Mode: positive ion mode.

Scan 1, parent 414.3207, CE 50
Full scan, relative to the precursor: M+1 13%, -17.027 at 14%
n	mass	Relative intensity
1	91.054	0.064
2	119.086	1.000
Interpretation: Best ion formula, uncertain: C23H44NO5+. Observed at 47 s.
Peak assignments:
91.054: C7H7+
119.086: C9H11+

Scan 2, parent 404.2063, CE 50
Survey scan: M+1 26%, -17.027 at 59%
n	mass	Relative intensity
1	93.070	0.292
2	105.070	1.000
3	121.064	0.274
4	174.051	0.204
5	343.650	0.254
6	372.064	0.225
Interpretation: Likely formula C22H26O6 ([M+NH4]+, ion C22H30NO6+). Observed at 48 s.
Peak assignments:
93.070: C7H9+
105.070: C8H9+
121.064: C8H9O+
Ranked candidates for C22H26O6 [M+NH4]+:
Cc1ccc(C2OC3COC(c4ccc(C)cc4)OC3C(C(O)CO)O2)cc1 (39%)
Cc1ccc(C2OCC(C3OC(c4ccc(C)cc4)OC3C(O)CO)O2)cc1 (7%)
Cc1cccc(C2OC3COC(c4cccc(C)c4)OC3C(C(O)CO)O2)c1 (5%)
Cc1ccc(C2OCC(C(O)C(O)C3COC(c4ccc(C)cc4)O3)O2)cc1 (5%)
not listed (44%)

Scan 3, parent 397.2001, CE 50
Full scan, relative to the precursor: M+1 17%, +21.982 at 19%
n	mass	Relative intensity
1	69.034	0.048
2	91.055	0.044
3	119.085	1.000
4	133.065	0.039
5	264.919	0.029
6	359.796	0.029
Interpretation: Ion formula C24H29O5+; adduct and structure open. Observed at 49 s.
Peak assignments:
69.034: C4H5O+
91.055: C7H7+
119.085: C9H11+
Ranked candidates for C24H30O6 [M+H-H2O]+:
Dimethyldibenzylidene sorbitol, Cc1ccc(C2OC3COC(c4ccc(C)c(C)c4)OC3C(C(O)CO)O2)cc1C (21%)
Cc1ccc(C)c(C2OC3COC(c4cc(C)ccc4C)OC3C(C(O)CO)O2)c1 (7%)
not listed (72%)

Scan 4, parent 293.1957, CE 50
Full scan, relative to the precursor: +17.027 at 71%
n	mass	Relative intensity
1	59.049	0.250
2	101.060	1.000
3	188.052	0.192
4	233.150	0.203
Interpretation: Ion formula C14H29O6+; adduct and structure open. Observed at 49 s.
Peak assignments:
59.049: C3H7O+
101.060: C5H9O2+
Ranked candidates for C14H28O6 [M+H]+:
CC(=O)OC(C)COC(C)COC(C)COC(C)CO (in silico) (10%)
CC(=O)OC(C)COC(C)COCC(C)OCC(C)O (in silico) (3%)
not listed (87%)

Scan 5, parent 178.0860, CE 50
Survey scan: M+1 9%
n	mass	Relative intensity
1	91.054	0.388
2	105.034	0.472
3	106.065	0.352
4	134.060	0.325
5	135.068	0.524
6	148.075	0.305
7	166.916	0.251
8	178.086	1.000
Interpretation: Ion formula C10H12NO2+; adduct and structure open. Observed at 49 s.
Peak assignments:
91.054: C7H7+
105.034: C7H5O+
106.065: C7H8N+
134.060: C8H8NO+
135.068: C8H9NO+•
148.075: C9H10NO+
178.086: C10H12NO2+ precursor

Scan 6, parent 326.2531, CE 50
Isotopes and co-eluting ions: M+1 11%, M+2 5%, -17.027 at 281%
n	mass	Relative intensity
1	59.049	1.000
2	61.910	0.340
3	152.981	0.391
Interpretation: Ion formula C15H36NO6+; adduct and structure open. Another ion of the same compound would help confirm this. Observed at 51 s.
Peak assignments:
59.049: C3H7O+

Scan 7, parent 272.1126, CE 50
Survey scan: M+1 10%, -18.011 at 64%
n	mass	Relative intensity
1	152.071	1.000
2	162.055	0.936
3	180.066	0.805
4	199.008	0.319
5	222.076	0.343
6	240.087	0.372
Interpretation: Likely formula C12H17NO6 ([M+H]+, ion C12H18NO6+). Observed at 51 s.
Peak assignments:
152.071: C8H10NO2+
162.055: C9H8NO2+
180.066: C9H10NO3+
222.076: C11H12NO4+
240.087: C11H14NO5+

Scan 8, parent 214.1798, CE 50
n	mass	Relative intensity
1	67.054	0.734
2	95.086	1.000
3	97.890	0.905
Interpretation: Ion formula C12H24NO2+; adduct and structure open. Observed at 51 s.
Peak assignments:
67.054: C5H7+
95.086: C7H11+

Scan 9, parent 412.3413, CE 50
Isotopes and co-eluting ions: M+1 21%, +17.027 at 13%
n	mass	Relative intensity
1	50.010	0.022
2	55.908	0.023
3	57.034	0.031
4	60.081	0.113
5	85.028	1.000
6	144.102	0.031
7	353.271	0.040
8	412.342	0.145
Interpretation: Ion formula C24H46NO4+; adduct and structure open. Class: Fatty Acyls. Observed at 54 s.
Peak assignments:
60.081: C3H10N+
85.028: C4H5O2+
412.342: C24H46NO4+ precursor

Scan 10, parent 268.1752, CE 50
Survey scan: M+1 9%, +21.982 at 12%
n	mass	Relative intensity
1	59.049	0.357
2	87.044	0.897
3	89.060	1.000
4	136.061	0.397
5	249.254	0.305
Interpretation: Likely formula C11H22O6 ([M+NH4]+, ion C11H26NO6+). Observed at 55 s.
Peak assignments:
59.049: C3H7O+
87.044: C4H7O2+
89.060: C4H9O2+
Ranked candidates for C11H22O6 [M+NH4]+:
COCCOCCOCCOCCOCC=O (33%)
methyl 3-[2-[2-(2-methoxyethoxy)ethoxy]ethoxy]propanoate, COCCOCCOCCOCCC(=O)OC (6%)
not listed (61%)

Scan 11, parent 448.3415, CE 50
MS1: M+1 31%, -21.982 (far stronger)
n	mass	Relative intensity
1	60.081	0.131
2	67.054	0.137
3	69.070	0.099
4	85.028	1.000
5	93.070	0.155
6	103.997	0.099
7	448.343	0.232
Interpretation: Ion formula C27H46NO4+; adduct and structure open. Class: Fatty Acyls. Observed at 55 s.
Peak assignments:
60.081: C3H10N+
67.054: C5H7+
69.070: C5H9+
85.028: C4H5O2+
93.070: C7H9+
103.997: C2H2NO4+
448.343: C27H46NO4+ precursor

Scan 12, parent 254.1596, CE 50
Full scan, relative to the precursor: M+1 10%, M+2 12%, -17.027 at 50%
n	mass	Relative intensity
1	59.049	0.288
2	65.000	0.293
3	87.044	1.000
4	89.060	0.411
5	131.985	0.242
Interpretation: Ion formula C10H24NO6+; adduct and structure open. Observed at 55 s.
Peak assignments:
59.049: C3H7O+
87.044: C4H7O2+
89.060: C4H9O2+

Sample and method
Species: Homo sapiens (uninfected)
MS platform: Thermo Orbitrap Exploris 240
Sample metadata: treatment: vehicle (DMSO); material: red blood cells; health: uninfected; time: 12 h; chromatography: HILIC; Atlantis Premier BEH Z-HILIC (100 x 2.1mm, 1.7um)
Dataset: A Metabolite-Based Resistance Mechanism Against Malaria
